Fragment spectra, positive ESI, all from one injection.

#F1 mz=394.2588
57.0706 | 121 C4H9+ / 70.0658 | 234 C4H8N+ / 88.0761 | 356 C4H10NO+ / 102.0919 | 219 C5H12NO+ / 149.0232 | 1000 C8H5O3+ / 153.0337 | 116 /
179.8664 | 115 / 193.0493 | 978 C10H9O4+ / 228.2331 | 691 C14H30NO+ (C8H6O4 lost) / 291.9558 | 150 / 356.1518 | 168 / 394.2589 | 960 precursor
Call: Best ion formula, uncertain: C22H36NO5+. Collision energy 27.5.

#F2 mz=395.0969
91.0548 | 147 C7H7+ / 119.0493 | 291 C8H7O+ / 147.0441 | 1000 C9H7O2+ / 189.0545 | 43 C11H9O3+
Call: Best ion formula, uncertain: C18H19O10+. Collision energy 27.5.

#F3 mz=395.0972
91.0547 | 161 C7H7+ / 119.0493 | 289 C8H7O+ / 147.0440 | 1000 C9H7O2+
Call: Best ion formula, uncertain: C18H19O10+. Collision energy 27.5.

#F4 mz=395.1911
53.0394 | 53 C4H5+ / 55.0550 | 83 C4H7+ / 69.0342 | 234 C4H5O+ / 69.0706 | 1000 C5H9+ / 71.0497 | 42 C4H7O+ / 81.0341 | 164 C5H5O+ /
83.0858 | 56 C6H11+ / 85.0290 | 471 C4H5O2+ / 87.0081 | 167 C3H3O3+ / 97.0289 | 155 C5H5O2+ / 99.0444 | 51 C5H7O2+ / 105.0186 | 145 C3H5O4+ /
109.0288 | 174 C6H5O2+ / 111.1172 | 347 C8H15+ / 127.0391 | 291 C6H7O3+ / 129.1276 | 249 C8H17O+ / 147.1379 | 176 C8H19O2+ / 231.0506 | 69
Call: Ion C17H31O10+, likely [M+H]+ of C17H30O10; structure open. Collision energy 27.5.

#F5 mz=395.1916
55.0550 | 89 C4H7+ / 69.0342 | 160 C4H5O+ / 69.0706 | 1000 C5H9+ / 81.0341 | 132 C5H5O+ / 85.0290 | 377 C4H5O2+ / 87.0084 | 128 C3H3O3+ /
91.0547 | 52 C7H7+ / 97.0288 | 136 C5H5O2+ / 99.0449 | 50 C5H7O2+ / 105.0185 | 166 C3H5O4+ / 109.0287 | 137 C6H5O2+ / 111.1171 | 315 C8H15+ /
127.0391 | 235 C6H7O3+ / 129.1273 | 192 C8H17O+ / 147.1378 | 162 C8H19O2+
Call: Ion C17H31O10+, likely [M+H]+ of C17H30O10; structure open. Collision energy 27.5.

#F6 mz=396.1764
84.0449 | 259 C4H6NO+ / 93.0707 | 41 C7H9+ / 121.0650 | 1000 C8H9O+ / 130.0499 | 135 C5H8NO3+ / 138.0912 | 180 C8H12NO+ / 221.1298 | 48 C12H17N2O2+ (C6H9NO5 lost) /
250.1074 | 85 C13H16NO4+ (C5H10N2O3 lost) / 267.1335 | 221
Call: Ion C18H26N3O7+, likely [M+H]+ of C18H25N3O7; structure open. Class: Carboxylic acids and derivatives. Collision energy 27.5.
Possible structures for C18H25N3O7 [M+H]+ (probability): NC(CCC(=O)NC(CCC(=O)NCCc1ccc(O)cc1)C(=O)O)C(=O)O (in silico), p=0.20; not listed, p=0.80

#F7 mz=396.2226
55.0187 | 78 C3H3O+ / 61.0290 | 90 C2H5O2+ / 69.0341 | 569 C4H5O+ / 81.0340 | 194 C5H5O+ / 82.9380 | 102 / 85.0289 | 1000 C4H5O2+ /
86.0968 | 82 / 87.0081 | 230 C3H3O3+ / 97.0290 | 379 C5H5O2+ / 99.0442 | 163 C5H7O2+ / 105.0185 | 502 C3H5O4+ / 109.0289 | 246 C6H5O2+ /
127.0393 | 732 C6H7O3+ / 145.0495 | 344 C6H9O4+ / 159.0284 | 138 C6H7O5+ / 168.1384 | 160 C10H18NO+ / 231.0498 | 143 / 257.0241 | 90
Call: Ion C17H34NO9+, likely [M+NH4]+ of C17H30O9; structure open. Class: Fatty Acyls. Collision energy 27.5.
Possible structures for C17H30O9 [M+NH4]+ (probability): CCCCCCCCOC1OC(COC(=O)CC(=O)O)C(O)C(O)C1O (in silico), p=0.17; not listed, p=0.83

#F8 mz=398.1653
69.0342 | 402 C4H5O+ / 69.0706 | 598 C5H9+ / 72.0816 | 203 / 81.0341 | 287 C5H5O+ / 85.0289 | 1000 C4H5O2+ / 87.0083 | 250 C3H3O3+ /
97.0289 | 381 C5H5O2+ / 97.0652 | 112 C6H9O+ / 99.0445 | 126 C5H7O2+ / 105.0186 | 450 C3H5O4+ / 109.0288 | 385 C6H5O2+ / 110.0716 | 118 /
115.0757 | 907 C6H11O2+ / 127.0393 | 562 C6H7O3+ / 133.0860 | 285 C6H13O3+ / 145.0496 | 183 C6H9O4+ / 231.0501 | 152 / 354.1846 | 106
Call: Ion formula C15H28NO11+; adduct and structure open. Collision energy 27.5.

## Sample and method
Species named by the depositors: Physcomitrium patens
Acquired on: Q Exactive
Study: Reference metabolome of Physcomitrium patens, several tissues, redundant spectra removed
